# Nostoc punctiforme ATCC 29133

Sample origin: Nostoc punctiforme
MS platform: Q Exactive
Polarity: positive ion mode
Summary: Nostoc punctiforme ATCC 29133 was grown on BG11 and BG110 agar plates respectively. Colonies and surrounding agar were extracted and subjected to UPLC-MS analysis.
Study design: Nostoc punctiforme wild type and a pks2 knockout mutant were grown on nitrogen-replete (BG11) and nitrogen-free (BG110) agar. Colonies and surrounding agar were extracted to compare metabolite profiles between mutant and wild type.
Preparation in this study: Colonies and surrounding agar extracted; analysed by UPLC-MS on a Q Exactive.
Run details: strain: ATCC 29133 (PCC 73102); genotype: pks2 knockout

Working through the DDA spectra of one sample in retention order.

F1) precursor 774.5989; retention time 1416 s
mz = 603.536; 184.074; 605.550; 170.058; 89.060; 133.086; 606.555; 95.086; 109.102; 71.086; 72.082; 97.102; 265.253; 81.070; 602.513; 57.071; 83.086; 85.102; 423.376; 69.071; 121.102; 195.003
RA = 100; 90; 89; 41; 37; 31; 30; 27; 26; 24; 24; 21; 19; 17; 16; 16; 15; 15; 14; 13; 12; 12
assignment = C39H71O4+; C5H15NO4P+; C39H73O4+; C4H13NO4P+; -; -; -; C7H11+; C8H13+; C5H11+; C4H10N+; C7H13+; C18H33O+; C6H9+; -; C4H9+; C6H11+; C6H13+; -; C5H9+; C9H13+; -
Call: Level 3: PC 35:1 | C43H84NO8P | [M+H]+.

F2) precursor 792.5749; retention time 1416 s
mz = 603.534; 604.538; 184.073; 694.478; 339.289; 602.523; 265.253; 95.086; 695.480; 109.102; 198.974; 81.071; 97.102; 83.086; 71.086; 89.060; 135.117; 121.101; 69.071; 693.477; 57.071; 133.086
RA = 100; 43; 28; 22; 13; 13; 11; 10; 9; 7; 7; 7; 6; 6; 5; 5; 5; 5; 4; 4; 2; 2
assignment = C39H71O4+; -; C5H15NO4P+; -; C21H39O3+; -; C18H33O+; C7H11+; -; C8H13+; -; C6H9+; C7H13+; C6H11+; C5H11+; -; C10H15+; C9H13+; C5H9+; -; -; -
Call: Precursor ion composition C42H83NO10P+; no structure assigned.

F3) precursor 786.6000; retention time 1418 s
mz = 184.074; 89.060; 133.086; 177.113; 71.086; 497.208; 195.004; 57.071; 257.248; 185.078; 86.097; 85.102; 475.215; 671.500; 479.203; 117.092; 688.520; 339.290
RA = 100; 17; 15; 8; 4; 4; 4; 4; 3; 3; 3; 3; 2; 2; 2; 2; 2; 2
assignment = C5H15NO4P+; -; -; -; C5H11+; -; -; -; -; -; -; -; -; -; -; -; -; -
Call: [M+H]+ of PC 36:2, C44H84NO8P (rule-based lipid annotation).

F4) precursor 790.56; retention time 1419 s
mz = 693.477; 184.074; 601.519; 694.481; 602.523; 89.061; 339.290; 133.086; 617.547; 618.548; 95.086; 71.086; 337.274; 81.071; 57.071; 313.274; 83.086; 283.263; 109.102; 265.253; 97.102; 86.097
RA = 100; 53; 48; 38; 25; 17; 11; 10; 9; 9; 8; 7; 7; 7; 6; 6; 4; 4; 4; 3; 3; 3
assignment = C39H68NO7P+•; C5H15NO4P+; C39H69O4+; -; -; -; C21H39O3+; -; -; C39H72NO4+; C7H11+; C5H11+; C21H37O3+; C6H9+; C4H9+; C19H37O3+; C6H11+; C18H35O2+; C8H13+; -; -; -
Call: Level 4: C42H81NO10P+.

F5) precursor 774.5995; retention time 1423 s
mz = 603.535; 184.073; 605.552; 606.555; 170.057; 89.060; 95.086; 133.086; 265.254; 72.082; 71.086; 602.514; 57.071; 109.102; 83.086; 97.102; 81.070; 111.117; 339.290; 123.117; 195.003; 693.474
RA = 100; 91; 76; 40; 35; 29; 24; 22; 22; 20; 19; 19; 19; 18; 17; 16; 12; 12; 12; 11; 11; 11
assignment = C39H71O4+; C5H15NO4P+; C39H73O4+; -; C4H13NO4P+; -; C7H11+; -; C18H33O+; C4H10N+; C5H11+; -; C4H9+; C8H13+; C6H11+; C7H13+; C6H9+; C8H15+; C21H39O3+; C9H15+; -; -
Call: Fragments are those of a phosphatidylcholine. Mass fits PC 35:1, C43H84NO8P, as [M+H]+.

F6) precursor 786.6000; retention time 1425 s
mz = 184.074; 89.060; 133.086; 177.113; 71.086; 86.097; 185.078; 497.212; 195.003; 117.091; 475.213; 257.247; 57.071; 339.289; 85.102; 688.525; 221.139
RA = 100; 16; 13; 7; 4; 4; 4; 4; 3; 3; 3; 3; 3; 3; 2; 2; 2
assignment = C5H15NO4P+; -; -; -; -; -; -; -; -; -; -; -; -; -; -; -; -
Call: phosphatidylcholine; PC 36:2; C44H84NO8P; [M+H]+.

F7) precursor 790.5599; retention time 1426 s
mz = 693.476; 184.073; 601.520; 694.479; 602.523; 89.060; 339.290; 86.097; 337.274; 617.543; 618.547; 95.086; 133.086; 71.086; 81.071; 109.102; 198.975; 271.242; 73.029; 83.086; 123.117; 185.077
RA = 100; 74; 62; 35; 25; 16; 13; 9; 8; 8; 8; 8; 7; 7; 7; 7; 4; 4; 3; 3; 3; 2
assignment = C39H68NO7P+•; C5H15NO4P+; C39H69O4+; -; -; -; C21H39O3+; C5H12N+; C21H37O3+; -; C39H72NO4+; C7H11+; -; C5H11+; C6H9+; C8H13+; -; -; -; -; -; -
Call: Formula only (level 4): ion C42H81NO10P+; adduct uncertain.

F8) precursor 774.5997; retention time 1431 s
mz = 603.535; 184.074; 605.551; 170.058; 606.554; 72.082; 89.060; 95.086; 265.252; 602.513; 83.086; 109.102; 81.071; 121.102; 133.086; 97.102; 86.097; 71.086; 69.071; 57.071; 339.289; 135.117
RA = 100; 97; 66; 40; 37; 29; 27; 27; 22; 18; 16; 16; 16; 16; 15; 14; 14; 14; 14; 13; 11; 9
assignment = C39H71O4+; C5H15NO4P+; C39H73O4+; C4H13NO4P+; -; C4H10N+; -; C7H11+; C18H33O+; -; C6H11+; C8H13+; C6H9+; C9H13+; -; C7H13+; C5H12N+; C5H11+; C5H9+; C4H9+; C21H39O3+; C10H15+
Call: Fragments are those of a phosphatidylcholine. Mass fits PC 35:1, C43H84NO8P, as [M+H]+.

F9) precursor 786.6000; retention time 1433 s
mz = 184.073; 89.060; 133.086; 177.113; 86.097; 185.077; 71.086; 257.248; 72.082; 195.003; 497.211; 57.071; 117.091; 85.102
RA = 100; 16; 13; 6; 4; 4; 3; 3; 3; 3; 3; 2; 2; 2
assignment = C5H15NO4P+; -; -; -; C5H12N+; -; -; -; -; -; -; -; -; -
Call: PC 36:2, C44H84NO8P, [M+H]+; phosphatidylcholine by its class-specific fragments.

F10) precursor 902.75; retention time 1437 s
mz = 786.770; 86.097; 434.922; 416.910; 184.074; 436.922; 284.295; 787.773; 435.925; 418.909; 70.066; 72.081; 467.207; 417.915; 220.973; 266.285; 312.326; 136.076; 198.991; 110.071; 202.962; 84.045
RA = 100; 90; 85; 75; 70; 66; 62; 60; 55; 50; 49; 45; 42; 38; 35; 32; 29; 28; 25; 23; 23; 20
assignment = -; C5H12N+; -; -; C5H15NO4P+; -; C18H38NO+; -; -; -; C4H8N+; C4H10N+; -; -; -; C18H36N+; C20H42NO+; C8H10NO+; -; -; -; C4H6NO+
Call: Lipid: PC 44:0 (C52H104NO8P, [M+H]+).

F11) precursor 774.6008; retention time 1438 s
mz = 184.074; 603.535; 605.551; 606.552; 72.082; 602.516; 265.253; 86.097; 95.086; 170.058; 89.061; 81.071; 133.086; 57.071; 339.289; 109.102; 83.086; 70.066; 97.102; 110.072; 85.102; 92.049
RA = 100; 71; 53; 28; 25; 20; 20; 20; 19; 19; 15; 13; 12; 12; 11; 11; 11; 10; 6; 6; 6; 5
assignment = C5H15NO4P+; C39H71O4+; C39H73O4+; -; C4H10N+; -; C18H33O+; C5H12N+; C7H11+; C4H13NO4P+; -; C6H9+; -; C4H9+; C21H39O3+; C8H13+; C6H11+; C4H8N+; C7H13+; -; C6H13+; C6H6N+
Call: Lipid: PC 35:1 (C43H84NO8P, [M+H]+).

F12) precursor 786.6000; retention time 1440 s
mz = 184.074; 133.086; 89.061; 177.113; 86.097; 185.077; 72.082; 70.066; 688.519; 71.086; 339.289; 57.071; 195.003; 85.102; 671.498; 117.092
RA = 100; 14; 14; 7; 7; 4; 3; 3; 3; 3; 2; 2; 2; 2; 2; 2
assignment = C5H15NO4P+; -; -; -; C5H12N+; -; -; -; -; -; -; -; -; -; -; -
Call: phosphatidylcholine; PC 36:2; C44H84NO8P; [M+H]+.

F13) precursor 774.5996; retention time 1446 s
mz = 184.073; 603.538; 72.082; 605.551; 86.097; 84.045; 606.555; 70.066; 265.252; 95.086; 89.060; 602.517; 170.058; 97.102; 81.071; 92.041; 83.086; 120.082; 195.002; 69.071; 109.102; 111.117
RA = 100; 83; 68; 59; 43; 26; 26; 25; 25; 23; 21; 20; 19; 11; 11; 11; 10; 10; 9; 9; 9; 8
assignment = C5H15NO4P+; C39H71O4+; C4H10N+; C39H73O4+; C5H12N+; C4H6NO+; -; C4H8N+; C18H33O+; C7H11+; -; -; C4H13NO4P+; C7H13+; C6H9+; -; C6H11+; -; -; C5H9+; C8H13+; C8H15+
Call: [M+H]+ of PC 35:1, C43H84NO8P (rule-based lipid annotation).

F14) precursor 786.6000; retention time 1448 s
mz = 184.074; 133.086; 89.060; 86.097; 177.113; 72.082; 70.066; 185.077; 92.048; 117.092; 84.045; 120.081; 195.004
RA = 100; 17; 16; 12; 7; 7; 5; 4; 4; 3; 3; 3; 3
assignment = C5H15NO4P+; -; -; C5H12N+; -; C4H10N+; C4H8N+; -; -; -; -; -; -
Call: phosphatidylcholine; PC 36:2; C44H84NO8P; [M+H]+.

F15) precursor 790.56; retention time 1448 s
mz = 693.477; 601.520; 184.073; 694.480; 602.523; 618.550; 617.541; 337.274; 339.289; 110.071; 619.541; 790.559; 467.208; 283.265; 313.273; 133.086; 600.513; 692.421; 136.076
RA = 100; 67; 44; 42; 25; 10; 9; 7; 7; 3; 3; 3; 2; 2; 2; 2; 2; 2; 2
assignment = C39H68NO7P+•; C39H69O4+; C5H15NO4P+; -; -; C39H72NO4+; -; C21H37O3+; C21H39O3+; -; -; precursor; -; -; -; -; -; -; -
Call: The ion is best explained as C42H81NO10P+.

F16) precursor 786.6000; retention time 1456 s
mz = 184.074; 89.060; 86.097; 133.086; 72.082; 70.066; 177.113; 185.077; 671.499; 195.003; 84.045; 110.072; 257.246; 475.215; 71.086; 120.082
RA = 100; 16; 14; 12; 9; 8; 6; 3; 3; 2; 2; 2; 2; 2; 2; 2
assignment = C5H15NO4P+; -; C5H12N+; -; C4H10N+; C4H8N+; -; -; -; -; -; -; -; -; -; -
Call: PC 36:2, C44H84NO8P, [M+H]+; phosphatidylcholine by its class-specific fragments.

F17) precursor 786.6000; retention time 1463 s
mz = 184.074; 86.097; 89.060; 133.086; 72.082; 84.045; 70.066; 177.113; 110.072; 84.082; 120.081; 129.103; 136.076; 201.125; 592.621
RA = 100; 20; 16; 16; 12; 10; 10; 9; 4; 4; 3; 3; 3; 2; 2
assignment = C5H15NO4P+; C5H12N+; -; -; C4H10N+; C4H6NO+; C4H8N+; -; -; -; -; -; -; -; -
Call: phosphatidylcholine; PC 36:2; C44H84NO8P; [M+H]+.

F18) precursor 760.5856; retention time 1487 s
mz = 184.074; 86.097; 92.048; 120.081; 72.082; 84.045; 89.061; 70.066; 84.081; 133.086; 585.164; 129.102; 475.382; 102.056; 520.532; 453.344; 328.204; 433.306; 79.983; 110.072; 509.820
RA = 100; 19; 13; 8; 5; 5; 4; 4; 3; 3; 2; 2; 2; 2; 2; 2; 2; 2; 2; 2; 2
assignment = C5H15NO4P+; C5H12N+; -; -; C4H10N+; C4H6NO+; -; -; -; -; -; -; -; -; -; -; -; -; -; -; -
Call: [M+H]+ of PC 34:1, C42H82NO8P (rule-based lipid annotation).

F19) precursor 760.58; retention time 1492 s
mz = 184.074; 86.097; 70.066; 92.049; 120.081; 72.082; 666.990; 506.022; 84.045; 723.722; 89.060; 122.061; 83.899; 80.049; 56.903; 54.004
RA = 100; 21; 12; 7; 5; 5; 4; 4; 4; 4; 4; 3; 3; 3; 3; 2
assignment = C5H15NO4P+; C5H12N+; C4H8N+; C6H6N+; -; C4H10N+; -; -; -; -; -; -; -; -; -; -
Call: PC 34:1, C42H82NO8P, [M+H]+; phosphatidylcholine by its class-specific fragments.

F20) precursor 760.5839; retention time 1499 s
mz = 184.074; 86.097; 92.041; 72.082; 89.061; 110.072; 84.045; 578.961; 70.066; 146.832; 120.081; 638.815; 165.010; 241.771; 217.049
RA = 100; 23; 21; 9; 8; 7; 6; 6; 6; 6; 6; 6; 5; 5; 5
assignment = C5H15NO4P+; C5H12N+; -; C4H10N+; -; -; C4H6NO+; -; C4H8N+; -; -; -; -; -; C5H14O7P+
Call: phosphatidylcholine; PC 34:1; C42H82NO8P; [M+H]+. Sum composition; the individual chains are not resolved.
